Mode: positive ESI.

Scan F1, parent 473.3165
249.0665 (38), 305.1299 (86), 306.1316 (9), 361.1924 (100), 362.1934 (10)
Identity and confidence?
Likely formula C29H45O3P ([M+H]+, ion C29H46O3P+). Class: Benzene and substituted derivatives. Confidence 0.93. Retention time: 9.8 min.
Ranked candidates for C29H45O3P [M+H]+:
CC(C)(C)c1ccc(OP(C)(=O)Oc2ccc(C(C)(C)C)cc2C(C)(C)C)c(C(C)(C)C)c1 0.25
bis(2,4-ditert-butylphenyl) methyl phosphite, COP(Oc1ccc(C(C)(C)C)cc1C(C)(C)C)Oc1ccc(C(C)(C)C)cc1C(C)(C)C 0.14
Cc1cc(C(C)(C)C)c(OP(O)Oc2ccc(C(C)(C)C)cc2C(C)(C)C)c(C(C)(C)C)c1 0.11
other 0.50
Assigned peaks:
249.0665 C13H14O3P+
305.1299 C17H22O3P+
361.1924 C21H30O3P+

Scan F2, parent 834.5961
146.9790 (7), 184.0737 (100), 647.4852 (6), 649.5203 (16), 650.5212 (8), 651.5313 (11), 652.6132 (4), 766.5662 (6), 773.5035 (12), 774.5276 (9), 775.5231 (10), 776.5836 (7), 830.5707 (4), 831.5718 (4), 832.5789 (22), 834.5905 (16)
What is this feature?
Lipid PC 40:6 (C48H84NO8P, [M+H]+); chains and positions are not fixed. Confidence 0.91. Retention time: 10.7 min.
Assigned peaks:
775.5231 C45H76O8P+ loss of C3H9N
834.5905 precursor

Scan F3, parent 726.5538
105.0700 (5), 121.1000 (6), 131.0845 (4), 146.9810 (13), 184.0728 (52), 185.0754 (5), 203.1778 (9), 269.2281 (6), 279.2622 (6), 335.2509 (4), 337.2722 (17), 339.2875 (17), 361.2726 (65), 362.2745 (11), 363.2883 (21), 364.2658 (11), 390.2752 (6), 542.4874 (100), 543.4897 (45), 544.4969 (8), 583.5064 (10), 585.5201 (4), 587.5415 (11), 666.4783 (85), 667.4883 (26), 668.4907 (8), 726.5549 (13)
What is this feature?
Unknown. Retention time: 9.7 min.

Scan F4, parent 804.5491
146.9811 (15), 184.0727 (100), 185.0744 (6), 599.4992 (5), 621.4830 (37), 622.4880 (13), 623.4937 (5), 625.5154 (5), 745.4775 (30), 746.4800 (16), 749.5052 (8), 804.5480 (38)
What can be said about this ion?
Ion formula C44H80NNaO8P+; adduct and structure open. Class: Glycerophospholipids. Confidence 0.98. Retention time: 10.3 min.
Assigned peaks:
146.9811 C2H5NaO4P+
745.4775 C41H71NaO8P+ loss of C3H9N
746.4800 C41H72NaO8P+•
749.5052 C41H75NaO8P+ loss of C3H5N
804.5480 precursor

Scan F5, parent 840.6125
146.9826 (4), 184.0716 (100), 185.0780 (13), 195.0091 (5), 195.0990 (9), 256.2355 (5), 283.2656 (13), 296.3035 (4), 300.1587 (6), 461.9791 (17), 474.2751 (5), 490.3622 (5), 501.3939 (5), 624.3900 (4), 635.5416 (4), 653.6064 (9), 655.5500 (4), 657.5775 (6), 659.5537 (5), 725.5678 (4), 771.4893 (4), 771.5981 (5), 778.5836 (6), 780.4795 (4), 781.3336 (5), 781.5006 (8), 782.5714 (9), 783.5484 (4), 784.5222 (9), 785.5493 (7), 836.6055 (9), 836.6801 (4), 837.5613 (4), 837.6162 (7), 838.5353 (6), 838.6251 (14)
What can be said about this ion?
No confident match or formula. Retention time: 10.4 min.

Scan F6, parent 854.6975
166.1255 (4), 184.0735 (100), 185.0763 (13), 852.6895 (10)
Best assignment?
ether phosphatidylcholine; PC O-42:3; C50H96NO7P; [M+H]+. Retention time: 10.8 min.

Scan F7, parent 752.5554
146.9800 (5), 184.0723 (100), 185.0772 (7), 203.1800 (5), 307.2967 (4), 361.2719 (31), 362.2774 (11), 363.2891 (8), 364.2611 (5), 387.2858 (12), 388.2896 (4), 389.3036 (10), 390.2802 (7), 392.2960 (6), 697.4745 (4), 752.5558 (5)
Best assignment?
Ion formula C43H79NO7P+; adduct and structure open. Class: Glycerophospholipids. Confidence 0.93. Retention time: 9.4 min.
Assigned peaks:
361.2719 C23H37O3+
363.2891 C23H39O3+
389.3036 C25H41O3+

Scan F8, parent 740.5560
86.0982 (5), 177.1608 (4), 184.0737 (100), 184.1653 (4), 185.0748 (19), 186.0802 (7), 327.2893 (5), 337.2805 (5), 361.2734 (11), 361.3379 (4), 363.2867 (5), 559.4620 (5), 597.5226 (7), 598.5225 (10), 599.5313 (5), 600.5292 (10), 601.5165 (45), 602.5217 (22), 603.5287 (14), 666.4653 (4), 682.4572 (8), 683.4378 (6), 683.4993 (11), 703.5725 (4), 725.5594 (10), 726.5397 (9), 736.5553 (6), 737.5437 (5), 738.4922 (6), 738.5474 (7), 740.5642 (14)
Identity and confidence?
ether phosphatidylcholine; PC O-34:4; C42H78NO7P; [M+H]+. Retention time: 9.2 min.
Assigned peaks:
327.2893 C20H39O3+
361.2734 C23H37O3+
363.2867 C23H39O3+
597.5226 C40H69O3+
601.5165 C39H69O4+
683.4993 C39H72O7P+ loss of C3H7N
726.5397 C41H77NO7P+ loss of CH2
740.5642 precursor

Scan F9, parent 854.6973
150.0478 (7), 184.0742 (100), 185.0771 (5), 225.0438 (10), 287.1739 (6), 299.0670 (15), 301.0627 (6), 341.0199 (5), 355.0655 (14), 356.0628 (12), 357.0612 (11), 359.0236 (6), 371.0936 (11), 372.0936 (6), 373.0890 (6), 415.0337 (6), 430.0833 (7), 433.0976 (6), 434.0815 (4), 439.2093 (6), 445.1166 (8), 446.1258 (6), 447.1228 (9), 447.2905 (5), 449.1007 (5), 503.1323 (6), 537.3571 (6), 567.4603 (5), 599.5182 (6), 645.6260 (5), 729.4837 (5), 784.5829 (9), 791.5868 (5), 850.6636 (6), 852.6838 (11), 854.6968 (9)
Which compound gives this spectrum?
[M+H]+ of PC O-42:3, C50H96NO7P (rule-based lipid annotation). Retention time: 11.5 min.
Assigned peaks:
299.0670 C13H16O6P+
645.6260 C40H86O3P+
854.6968 precursor

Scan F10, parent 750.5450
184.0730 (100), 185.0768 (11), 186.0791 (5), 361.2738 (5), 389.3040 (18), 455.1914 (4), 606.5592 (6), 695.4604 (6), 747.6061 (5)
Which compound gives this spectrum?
Ion formula C43H77NO7P+; adduct and structure open. Class: Glycerophospholipids. Confidence 0.96. Retention time: 10.6 min.
Assigned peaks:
361.2738 C23H37O3+
389.3040 C25H41O3+
606.5592 C42H72NO+

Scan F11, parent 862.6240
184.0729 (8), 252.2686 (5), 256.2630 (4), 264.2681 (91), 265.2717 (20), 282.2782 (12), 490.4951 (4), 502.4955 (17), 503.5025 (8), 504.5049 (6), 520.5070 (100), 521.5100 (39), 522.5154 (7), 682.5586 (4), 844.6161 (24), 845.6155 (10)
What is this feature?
Lipid Hex2Cer 18:1;O2/16:0 (C46H87NO13, [M+H]+), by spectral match. Double-bond positions are not determined. Belongs to dihexosylceramide. Retention time: 10.6 min.
Assigned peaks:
252.2686 C17H34N+
256.2630 C16H34NO+
264.2681 C18H34N+
282.2782 C18H36NO+
490.4951 C33H64NO+
502.4955 C34H64NO+
520.5070 C34H66NO2+
682.5586 C40H76NO7+

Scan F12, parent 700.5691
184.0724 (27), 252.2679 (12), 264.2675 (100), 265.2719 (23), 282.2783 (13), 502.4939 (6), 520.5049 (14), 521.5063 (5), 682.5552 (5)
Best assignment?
Head-group and chain ions give hexosylceramide: HexCer 18:1;O2/16:0, C40H77NO8, [M+H]+. Retention time: 11.0 min.
Assigned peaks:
252.2679 C17H34N+
264.2675 C18H34N+
282.2783 C18H36NO+
520.5049 C34H66NO2+

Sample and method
Organism or sample type: Homo sapiens
Instrument: maXis
Method: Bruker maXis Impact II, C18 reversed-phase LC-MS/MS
Material: sputum
Extract: ethyl acetate and methanol
Clinical group: cystic fibrosis
Study: Longitudinal CF Sputum Samples
Repository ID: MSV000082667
